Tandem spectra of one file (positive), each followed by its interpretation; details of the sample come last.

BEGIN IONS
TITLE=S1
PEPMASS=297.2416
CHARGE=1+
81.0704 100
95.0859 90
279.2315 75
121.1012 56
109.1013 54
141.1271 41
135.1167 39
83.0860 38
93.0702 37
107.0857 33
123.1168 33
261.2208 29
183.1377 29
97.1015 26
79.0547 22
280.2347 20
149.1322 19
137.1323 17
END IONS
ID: The ion is C18H33O3+. RT = 5.1 min.
Fragment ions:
  79.0547 C6H7+
  81.0704 C6H9+
  83.0860 C6H11+
  93.0702 C7H9+
  95.0859 C7H11+
  97.1015 C7H13+
  107.0857 C8H11+
  109.1013 C8H13+
  121.1012 C9H13+
  123.1168 C9H15+
  135.1167 C10H15+
  137.1323 C10H17+
  141.1271 C9H17O+
  149.1322 C11H17+
  183.1377 C11H19O2+
  261.2208 C18H29O+ (loss of 2 H2O)
  279.2315 C18H31O2+ (loss of H2O)

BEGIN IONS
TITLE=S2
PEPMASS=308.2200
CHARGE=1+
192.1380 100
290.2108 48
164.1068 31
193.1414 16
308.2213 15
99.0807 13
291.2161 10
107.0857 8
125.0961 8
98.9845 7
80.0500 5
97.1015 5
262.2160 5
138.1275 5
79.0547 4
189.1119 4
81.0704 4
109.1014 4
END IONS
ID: The ion is C18H30NO3+. RT = 5.1 min.
Fragment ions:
  79.0547 C6H7+
  80.0500 C5H6N+
  81.0704 C6H9+
  97.1015 C7H13+
  99.0807 C6H11O+
  107.0857 C8H11+
  109.1014 C8H13+
  125.0961 C8H13O+
  138.1275 C9H16N+
  164.1068 C10H14NO+
  192.1380 C12H18NO+
  262.2160 C17H28NO+ (loss of CH2O2)
  290.2108 C18H28NO2+ (loss of H2O)
  308.2213 precursor

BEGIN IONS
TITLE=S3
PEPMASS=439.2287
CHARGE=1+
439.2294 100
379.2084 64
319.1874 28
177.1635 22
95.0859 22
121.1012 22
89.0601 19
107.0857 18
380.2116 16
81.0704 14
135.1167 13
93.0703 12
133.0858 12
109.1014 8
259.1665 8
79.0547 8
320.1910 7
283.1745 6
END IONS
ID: C21H36NaO8+; most likely C21H36O8 as [M+Na]+. No structure assigned. RT = 5.1 min.
Fragment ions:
  79.0547 C6H7+
  81.0704 C6H9+
  89.0601 C4H9O2+
  93.0703 C7H9+
  95.0859 C7H11+
  107.0857 C8H11+
  109.1014 C8H13+
  121.1012 C9H13+
  133.0858 C6H13O3+
  135.1167 C10H15+
  177.1635 C13H21+
  259.1665 C15H24NaO2+
  283.1745 C12H27O7+
  319.1874 C17H28NaO4+
  379.2084 C19H32NaO6+ (loss of C2H4O2)
  439.2294 precursor

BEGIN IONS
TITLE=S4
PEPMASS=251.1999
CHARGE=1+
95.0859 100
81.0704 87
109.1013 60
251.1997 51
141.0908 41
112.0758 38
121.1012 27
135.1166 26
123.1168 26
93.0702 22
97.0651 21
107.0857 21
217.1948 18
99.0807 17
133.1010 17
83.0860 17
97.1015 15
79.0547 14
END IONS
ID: The ion is C16H27O2+. RT = 5.1 min.
Fragment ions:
  79.0547 C6H7+
  81.0704 C6H9+
  83.0860 C6H11+
  93.0702 C7H9+
  95.0859 C7H11+
  97.0651 C6H9O+
  97.1015 C7H13+
  99.0807 C6H11O+
  107.0857 C8H11+
  109.1013 C8H13+
  121.1012 C9H13+
  123.1168 C9H15+
  133.1010 C10H13+
  135.1166 C10H15+
  141.0908 C8H13O2+
  251.1997 precursor

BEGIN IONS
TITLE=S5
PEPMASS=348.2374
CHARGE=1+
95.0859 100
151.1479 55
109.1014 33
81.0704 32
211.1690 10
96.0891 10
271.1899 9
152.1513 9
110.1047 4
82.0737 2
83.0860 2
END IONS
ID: C17H34NO6+; most likely C17H30O6 as [M+NH4]+. No structure assigned. RT = 5.1 min.
Fragment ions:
  81.0704 C6H9+
  95.0859 C7H11+
  109.1014 C8H13+
  151.1479 C11H19+
  211.1690 C13H23O2+
  271.1899 C15H27O4+ (loss of C2H7NO2)
Possible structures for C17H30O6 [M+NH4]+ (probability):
  11% (3,7-diacetyloxy-2,8-dimethylnonan-5-yl) acetate, CC(=O)OC(CC(OC(C)=O)C(C)C)CC(OC(C)=O)C(C)C
  4% 2,2-bis(acetyloxymethyl)nonyl acetate, CCCCCCCC(COC(C)=O)(COC(C)=O)COC(C)=O
  85% other

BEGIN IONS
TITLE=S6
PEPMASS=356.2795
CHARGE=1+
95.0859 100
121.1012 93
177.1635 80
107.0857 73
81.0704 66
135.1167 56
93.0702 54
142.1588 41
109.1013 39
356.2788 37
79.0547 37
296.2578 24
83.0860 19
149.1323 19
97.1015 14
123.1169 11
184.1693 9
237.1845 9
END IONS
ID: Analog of FA 17:1 amide of glycine; mass difference +30.0106, +CH2O. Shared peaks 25, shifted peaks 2. Formula C20H37NO4, [M+H]+. Treat the relationship as a lead only. RT = 5.1 min.
Fragment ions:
  79.0547 C6H7+
  81.0704 C6H9+
  83.0860 C6H11+
  93.0702 C7H9+
  95.0859 C7H11+
  97.1015 C7H13+
  107.0857 C8H11+
  109.1013 C8H13+
  121.1012 C9H13+
  123.1169 C9H15+
  135.1167 C10H15+
  149.1323 C11H17+
  177.1635 C13H21+
  356.2788 precursor

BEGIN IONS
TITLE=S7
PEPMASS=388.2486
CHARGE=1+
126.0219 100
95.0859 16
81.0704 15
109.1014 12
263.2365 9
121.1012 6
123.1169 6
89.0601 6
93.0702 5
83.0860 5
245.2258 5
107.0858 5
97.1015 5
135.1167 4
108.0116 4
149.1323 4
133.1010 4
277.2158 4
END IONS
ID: FA 18:2 amide of taurine, C20H37NO4S, [M+H]+ (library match). Belongs to N-acyl amide. RT = 5.1 min.
Fragment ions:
  81.0704 C6H9+
  83.0860 C6H11+
  93.0702 C7H9+
  95.0859 C7H11+
  97.1015 C7H13+
  107.0858 C8H11+
  108.0116 C2H6NO2S+
  109.1014 C8H13+
  121.1012 C9H13+
  123.1169 C9H15+
  126.0219 C2H8NO3S+
  133.1010 C10H13+
  135.1167 C10H15+
  149.1323 C11H17+
  245.2258 C18H29+
  263.2365 C18H31O+

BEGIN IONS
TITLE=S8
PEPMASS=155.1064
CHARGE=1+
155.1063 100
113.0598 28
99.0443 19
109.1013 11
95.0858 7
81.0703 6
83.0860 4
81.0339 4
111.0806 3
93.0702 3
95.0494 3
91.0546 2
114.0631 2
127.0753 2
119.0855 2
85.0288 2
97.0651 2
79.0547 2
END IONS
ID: C9H15O2+; most likely C9H14O2 as [M+H]+. No structure assigned. RT = 5.1 min.
Fragment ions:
  79.0547 C6H7+ (loss of C3H8O2)
  81.0339 C5H5O+ (loss of C4H10O)
  81.0703 C6H9+ (loss of C3H6O2)
  83.0860 C6H11+ (loss of C3H4O2)
  85.0288 C4H5O2+ (loss of C5H10)
  91.0546 C7H7+ (loss of C2H8O2)
  93.0702 C7H9+ (loss of C2H6O2)
  95.0494 C6H7O+ (loss of C3H8O)
  95.0858 C7H11+ (loss of C2H4O2)
  97.0651 C6H9O+ (loss of C3H6O)
  99.0443 C5H7O2+ (loss of C4H8)
  109.1013 C8H13+ (loss of CH2O2)
  111.0806 C7H11O+ (loss of C2H4O)
  113.0598 C6H9O2+ (loss of C3H6)
  119.0855 C9H11+ (loss of 2 H2O)
  127.0753 C7H11O2+ (loss of C2H4)
  155.1063 precursor

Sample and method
Organism: Homo sapiens
MS platform: Q Exactive
Preparation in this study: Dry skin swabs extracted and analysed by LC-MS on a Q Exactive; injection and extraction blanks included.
Material: skin swab, left hip (dry swab)
Time: 16 days since placement
Clinical group: post rupture
Data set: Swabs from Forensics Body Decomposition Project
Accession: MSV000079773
